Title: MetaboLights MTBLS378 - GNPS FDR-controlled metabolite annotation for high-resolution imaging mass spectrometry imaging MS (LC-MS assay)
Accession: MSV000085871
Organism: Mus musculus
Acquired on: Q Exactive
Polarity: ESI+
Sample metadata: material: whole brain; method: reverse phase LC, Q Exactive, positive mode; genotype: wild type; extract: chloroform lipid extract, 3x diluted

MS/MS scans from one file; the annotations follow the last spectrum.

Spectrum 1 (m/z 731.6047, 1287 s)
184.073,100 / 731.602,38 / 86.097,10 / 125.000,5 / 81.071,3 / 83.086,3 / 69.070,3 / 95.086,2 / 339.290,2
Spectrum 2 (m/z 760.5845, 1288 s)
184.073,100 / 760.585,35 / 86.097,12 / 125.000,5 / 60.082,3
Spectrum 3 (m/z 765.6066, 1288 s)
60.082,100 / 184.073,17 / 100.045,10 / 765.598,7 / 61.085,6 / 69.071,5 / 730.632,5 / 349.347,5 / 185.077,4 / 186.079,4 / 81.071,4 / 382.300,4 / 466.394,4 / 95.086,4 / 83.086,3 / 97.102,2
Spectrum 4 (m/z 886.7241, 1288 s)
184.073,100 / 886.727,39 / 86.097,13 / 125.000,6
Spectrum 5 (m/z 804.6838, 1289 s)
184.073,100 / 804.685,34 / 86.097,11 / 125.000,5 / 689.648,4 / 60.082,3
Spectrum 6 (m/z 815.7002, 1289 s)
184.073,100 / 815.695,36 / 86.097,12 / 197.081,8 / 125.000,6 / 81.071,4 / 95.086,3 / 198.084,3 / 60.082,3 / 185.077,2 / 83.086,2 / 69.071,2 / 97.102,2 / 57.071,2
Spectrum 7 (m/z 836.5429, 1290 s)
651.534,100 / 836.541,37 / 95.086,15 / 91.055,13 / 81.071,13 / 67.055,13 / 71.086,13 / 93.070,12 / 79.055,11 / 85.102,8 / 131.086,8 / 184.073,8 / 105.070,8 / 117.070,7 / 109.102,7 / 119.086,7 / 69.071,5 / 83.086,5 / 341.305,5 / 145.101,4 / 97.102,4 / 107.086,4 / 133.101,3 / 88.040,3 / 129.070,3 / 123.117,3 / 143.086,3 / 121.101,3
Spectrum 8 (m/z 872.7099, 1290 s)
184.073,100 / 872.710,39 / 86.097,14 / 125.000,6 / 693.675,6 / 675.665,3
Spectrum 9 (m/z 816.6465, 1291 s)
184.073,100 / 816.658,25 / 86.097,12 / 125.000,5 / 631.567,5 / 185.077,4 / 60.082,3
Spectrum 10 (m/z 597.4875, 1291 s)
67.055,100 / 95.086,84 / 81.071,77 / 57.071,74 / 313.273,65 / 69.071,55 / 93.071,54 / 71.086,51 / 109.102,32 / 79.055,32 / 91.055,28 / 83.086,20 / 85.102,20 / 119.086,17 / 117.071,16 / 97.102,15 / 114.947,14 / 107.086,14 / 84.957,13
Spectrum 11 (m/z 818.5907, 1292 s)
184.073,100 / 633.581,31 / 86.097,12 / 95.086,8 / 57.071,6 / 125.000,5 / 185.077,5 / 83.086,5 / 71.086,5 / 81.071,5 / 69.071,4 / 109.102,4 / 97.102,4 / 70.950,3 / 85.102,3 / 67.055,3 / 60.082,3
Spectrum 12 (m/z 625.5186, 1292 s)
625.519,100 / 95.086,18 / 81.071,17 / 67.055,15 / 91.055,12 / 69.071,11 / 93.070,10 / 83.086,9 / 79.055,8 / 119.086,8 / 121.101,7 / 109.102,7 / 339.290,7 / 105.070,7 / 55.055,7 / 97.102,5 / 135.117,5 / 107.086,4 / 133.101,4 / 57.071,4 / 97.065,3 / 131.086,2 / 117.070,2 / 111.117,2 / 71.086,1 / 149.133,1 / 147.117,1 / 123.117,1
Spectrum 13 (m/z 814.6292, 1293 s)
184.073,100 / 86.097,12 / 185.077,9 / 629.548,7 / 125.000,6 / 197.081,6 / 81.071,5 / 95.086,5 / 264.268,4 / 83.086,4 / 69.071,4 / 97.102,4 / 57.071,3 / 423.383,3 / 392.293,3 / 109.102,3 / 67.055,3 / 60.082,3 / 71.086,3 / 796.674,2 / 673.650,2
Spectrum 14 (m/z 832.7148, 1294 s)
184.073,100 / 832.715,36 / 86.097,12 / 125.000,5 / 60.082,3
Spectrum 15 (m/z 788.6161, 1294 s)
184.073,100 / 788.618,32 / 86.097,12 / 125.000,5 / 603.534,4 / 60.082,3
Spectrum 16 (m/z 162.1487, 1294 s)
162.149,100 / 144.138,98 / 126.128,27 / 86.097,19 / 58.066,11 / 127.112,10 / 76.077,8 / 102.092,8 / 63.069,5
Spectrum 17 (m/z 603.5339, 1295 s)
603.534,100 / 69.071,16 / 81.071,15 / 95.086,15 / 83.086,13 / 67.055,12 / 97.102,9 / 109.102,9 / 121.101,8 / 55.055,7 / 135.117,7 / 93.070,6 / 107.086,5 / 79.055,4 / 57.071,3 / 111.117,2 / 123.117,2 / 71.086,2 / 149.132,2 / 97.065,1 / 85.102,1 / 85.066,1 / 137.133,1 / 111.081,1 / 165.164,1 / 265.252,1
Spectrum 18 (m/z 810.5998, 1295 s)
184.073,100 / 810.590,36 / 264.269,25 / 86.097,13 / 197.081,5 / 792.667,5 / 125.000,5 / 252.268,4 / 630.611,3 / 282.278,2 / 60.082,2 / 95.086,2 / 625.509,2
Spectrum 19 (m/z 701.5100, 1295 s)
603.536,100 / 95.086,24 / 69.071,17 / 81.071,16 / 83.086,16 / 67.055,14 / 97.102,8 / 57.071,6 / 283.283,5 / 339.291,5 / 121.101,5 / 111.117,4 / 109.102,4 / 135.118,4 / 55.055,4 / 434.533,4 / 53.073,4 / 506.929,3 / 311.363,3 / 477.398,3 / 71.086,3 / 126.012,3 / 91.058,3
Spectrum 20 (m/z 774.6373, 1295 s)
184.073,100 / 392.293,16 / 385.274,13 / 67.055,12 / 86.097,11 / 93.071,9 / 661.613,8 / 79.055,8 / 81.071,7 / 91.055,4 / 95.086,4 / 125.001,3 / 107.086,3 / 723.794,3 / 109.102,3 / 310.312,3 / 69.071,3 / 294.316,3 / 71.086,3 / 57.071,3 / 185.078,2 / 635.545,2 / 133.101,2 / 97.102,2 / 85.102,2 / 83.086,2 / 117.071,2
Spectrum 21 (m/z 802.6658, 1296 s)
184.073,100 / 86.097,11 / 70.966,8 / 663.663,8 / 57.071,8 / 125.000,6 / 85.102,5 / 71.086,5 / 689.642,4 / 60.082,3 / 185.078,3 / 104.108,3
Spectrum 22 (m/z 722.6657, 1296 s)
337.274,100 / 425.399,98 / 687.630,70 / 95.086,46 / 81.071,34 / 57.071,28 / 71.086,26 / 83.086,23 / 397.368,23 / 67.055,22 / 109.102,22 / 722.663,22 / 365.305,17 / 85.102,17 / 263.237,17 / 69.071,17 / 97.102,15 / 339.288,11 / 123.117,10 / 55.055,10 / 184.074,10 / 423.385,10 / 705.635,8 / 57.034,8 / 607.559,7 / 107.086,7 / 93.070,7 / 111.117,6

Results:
1 (731.6047): Fragments are those of a sphingomyelin. Mass fits SM 36:1;O2, C41H83N2O6P, as [M+H]+. Sum composition; the individual chains are not resolved.
Annotated peaks: 86.097: C5H12N+; 125.000: C2H6O4P+; 731.602: precursor
2 (760.5845): Fragments are those of a phosphatidylcholine. Mass fits PC 34:1, C42H82NO8P, as [M+H]+. Only the total of carbons and double bonds is known.
Annotated peaks: 86.097: C5H12N+; 125.000: C2H6O4P+; 760.585: precursor
3 (765.6066): No annotation.
4 (886.7241): [M+H]+ of PC 43:1, C51H100NO8P (rule-based lipid annotation). Only the total of carbons and double bonds is known.
Annotated peaks: 86.097: C5H12N+; 125.000: C2H6O4P+; 886.727: precursor
5 (804.6838): ether phosphatidylcholine; PC O-38:0; C46H94NO7P; [M+H]+. Sum composition; the individual chains are not resolved.
Annotated peaks: 86.097: C5H12N+; 125.000: C2H6O4P+; 804.685: precursor
6 (815.7002): Fragments are those of a sphingomyelin. Mass fits SM 42:1;O2, C47H95N2O6P, as [M+H]+.
Annotated peaks: 86.097: C5H12N+; 125.000: C2H6O4P+; 815.695: precursor
7 (836.5429): [M+H]+ of PS 40:6, C46H78NO10P (rule-based lipid annotation). Sum composition; the individual chains are not resolved.
Annotated peaks: 67.055: C5H7+; 69.071: C5H9+; 71.086: C5H11+; 79.055: C6H7+; 81.071: C6H9+; 83.086: C6H11+; 85.102: C6H13+; 91.055: C7H7+; 93.070: C7H9+; 95.086: C7H11+; 97.102: C7H13+; 105.070: C8H9+; 109.102: C8H13+; 117.070: C9H9+; 119.086: C9H11+; 131.086: C10H11+; 145.101: C11H13+; 836.541: precursor
8 (872.7099): Lipid: PC 42:1 (C50H98NO8P, [M+H]+).
Annotated peaks: 86.097: C5H12N+; 125.000: C2H6O4P+; 693.675: C45H89O4+; 872.710: precursor
9 (816.6465): phosphatidylcholine; PC 38:1; C46H90NO8P; [M+H]+. Sum composition; the individual chains are not resolved.
Annotated peaks: 86.097: C5H12N+; 125.000: C2H6O4P+; 631.567: C41H75O4+; 816.658: precursor
10 (597.4875): The ion is C39H65O4+.
Annotated peaks: 57.071: C4H9+; 67.055: C5H7+; 69.071: C5H9+; 71.086: C5H11+; 79.055: C6H7+; 81.071: C6H9+; 83.086: C6H11+; 85.102: C6H13+; 91.055: C7H7+; 93.071: C7H9+; 95.086: C7H11+; 97.102: C7H13+; 107.086: C8H11+; 109.102: C8H13+; 117.071: C9H9+; 119.086: C9H11+
11 (818.5907): Level 3: PS 38:1 | C44H84NO10P | [M+H]+. Sum composition; the individual chains are not resolved.
Annotated peaks: 57.071: C4H9+; 71.086: C5H11+; 81.071: C6H9+; 83.086: C6H11+; 95.086: C7H11+
12 (625.5186): C41H69O4+; most likely C41H70O5 as [M+H-H2O]+. No structure assigned. Likely class: Glycerolipids.
Annotated peaks: 55.055: C4H7+; 57.071: C4H9+; 67.055: C5H7+; 69.071: C5H9+; 71.086: C5H11+; 79.055: C6H7+; 81.071: C6H9+; 83.086: C6H11+; 91.055: C7H7+; 93.070: C7H9+; 95.086: C7H11+; 97.065: C6H9O+; 97.102: C7H13+; 105.070: C8H9+; 107.086: C8H11+; 109.102: C8H13+; 111.117: C8H15+; 117.070: C9H9+; 119.086: C9H11+; 121.101: C9H13+; 123.117: C9H15+; 131.086: C10H11+; 133.101: C10H13+; 135.117: C10H15+; 147.117: C11H15+; 149.133: C11H17+; 339.290: C21H39O3+; 625.519: precursor
13 (814.6292): phosphatidylcholine; PC 38:2; C46H88NO8P; [M+H]+. Only the total of carbons and double bonds is known.
Annotated peaks: 69.071: C5H9+; 81.071: C6H9+; 83.086: C6H11+; 86.097: C5H12N+; 95.086: C7H11+; 125.000: C2H6O4P+; 197.081: C10H13O4+
14 (832.7148): ether phosphatidylcholine; PC O-40:0; C48H98NO7P; [M+H]+. Only the total of carbons and double bonds is known.
Annotated peaks: 86.097: C5H12N+; 125.000: C2H6O4P+; 832.715: precursor
15 (788.6161): Fragments are those of a phosphatidylcholine. Mass fits PC 36:1, C44H86NO8P, as [M+H]+.
Annotated peaks: 86.097: C5H12N+; 125.000: C2H6O4P+; 788.618: precursor
16 (162.1487): The ion is C8H20NO2+.
Annotated peaks: 58.066: C3H8N+; 76.077: C3H10NO+ loss of C5H10O; 86.097: C5H12N+ loss of C3H8O2; 102.092: C5H12NO+ loss of C3H8O; 126.128: C8H16N+ loss of 2 H2O; 127.112: C8H15O+ loss of H2O + NH3; 144.138: C8H18NO+ loss of H2O; 162.149: precursor
17 (603.5339): The ion is C39H71O4+. Likely class: Glycerolipids.
Annotated peaks: 55.055: C4H7+; 57.071: C4H9+; 67.055: C5H7+; 69.071: C5H9+; 71.086: C5H11+; 79.055: C6H7+; 81.071: C6H9+; 83.086: C6H11+; 85.066: C5H9O+; 85.102: C6H13+; 93.070: C7H9+; 95.086: C7H11+; 97.065: C6H9O+; 97.102: C7H13+; 107.086: C8H11+; 109.102: C8H13+; 111.117: C8H15+; 121.101: C9H13+; 123.117: C9H15+; 135.117: C10H15+; 149.132: C11H17+; 603.534: precursor
18 (810.5998): [M+H]+ of PC 38:4, C46H84NO8P (rule-based lipid annotation). Sum composition; the individual chains are not resolved.
Annotated peaks: 86.097: C5H12N+; 125.000: C2H6O4P+; 197.081: C10H13O4+; 264.269: C18H34N+
19 (701.5100): C39H74O8P+; most likely C39H73O8P as [M+H]+. No structure assigned. Likely class: Glycerophospholipids.
Annotated peaks: 57.071: C4H9+; 67.055: C5H7+; 69.071: C5H9+; 81.071: C6H9+; 83.086: C6H11+; 95.086: C7H11+; 97.102: C7H13+; 111.117: C8H15+; 121.101: C9H13+; 339.291: C21H39O3+; 603.536: C39H71O4+ loss of H3PO4
20 (774.6373): ether phosphatidylcholine; PC O-36:1; C44H88NO7P; [M+H]+. Sum composition; the individual chains are not resolved.
Annotated peaks: 67.055: C5H7+; 79.055: C6H7+; 81.071: C6H9+; 86.097: C5H12N+; 91.055: C7H7+; 93.071: C7H9+; 392.293: C20H43NO4P+; 661.613: C43H81O4+
21 (802.6658): Level 3: PC O-38:1 | C46H92NO7P | [M+H]+.
Annotated peaks: 57.071: C4H9+; 71.086: C5H11+; 85.102: C6H13+; 86.097: C5H12N+; 125.000: C2H6O4P+
22 (722.6657): Lipid: DG 18:2_24:0 (C45H84O5, [M+NH4]+). Double-bond positions are not determined.
Annotated peaks: 55.055: C4H7+; 57.034: C3H5O+; 57.071: C4H9+; 67.055: C5H7+; 69.071: C5H9+; 71.086: C5H11+; 81.071: C6H9+; 83.086: C6H11+; 85.102: C6H13+; 93.070: C7H9+; 95.086: C7H11+; 97.102: C7H13+; 107.086: C8H11+; 109.102: C8H13+; 111.117: C8H15+; 123.117: C9H15+; 365.305: C23H41O3+; 397.368: C25H49O3+; 423.385: C27H51O3+; 687.630: C45H83O4+ loss of H2O + NH3; 722.663: precursor
